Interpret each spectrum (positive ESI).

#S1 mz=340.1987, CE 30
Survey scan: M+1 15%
strong (>30%): 110.0715 [C5H8N3+] 156.0772 [C6H10N3O2+ loss of C9H16N2O2]
medium (5-30%): 86.0966 [C5H12N+] 157.1340 [C8H17N2O+ loss of C7H9N3O3] 340.1986 [C15H26N5O4+ (precursor)]
weak (<5%): 269.1614 [C12H21N4O3+ loss of C3H5NO]
What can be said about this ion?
Likely formula C15H25N5O4 ([M+H]+, ion C15H26N5O4+). Observed at 542 s.
Candidates for C15H25N5O4 [M+H]+, with the chance of each: 0.46 CCC(C)C(NC(=O)C(C)N)C(=O)NC(Cc1cnc[nH]1)C(=O)O; 0.05 CC(C)CC(NC(=O)C(C)N)C(=O)NC(Cc1cnc[nH]1)C(=O)O; 0.49 other

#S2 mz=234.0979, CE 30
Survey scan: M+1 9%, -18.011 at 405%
strong (>30%): 102.0552 [C4H8NO2+ loss of C5H8O4] 174.0766 [C7H12NO4+ loss of C2H4O2] 188.0922 [C8H14NO4+ loss of CH2O2] 216.0872 [C9H14NO5+ loss of H2O] 234.0979 [C9H16NO6+ (precursor)]
medium (5-30%): 90.0552 [C3H8NO2+ loss of C6H8O4] 97.0287 [C5H5O2+ loss of C4H11NO4] 143.0582 168.0661 [C8H10NO3+ loss of CH6O3] 170.0816 [C8H12NO3+ loss of CH2O2 + H2O]
Which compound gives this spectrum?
The ion is C9H16NO6+. Observed at 542 s.

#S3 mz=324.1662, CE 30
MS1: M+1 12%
strong (>30%): 162.1129 [C7H16NO3+ loss of C6H10O5] 324.1656 [C13H26NO8+ (precursor)]
medium (5-30%): 84.0811 [C5H10N+] 85.0286 [C4H5O2+] 90.0552 [C3H8NO2+] 102.0916 [C5H12NO+]
weak (<5%): 144.1022 [C7H14NO2+ loss of C6H12O6]
Best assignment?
The ion is C13H26NO8+. Observed at 543 s.

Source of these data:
Organism: Homo sapiens
Instrument: Thermo Q Exactive Plus Orbitrap
Material: jejunum lumen supernatant
Method: HILIC, positive mode
Time: time point 13
Sample: factor: Time point 13
Dataset: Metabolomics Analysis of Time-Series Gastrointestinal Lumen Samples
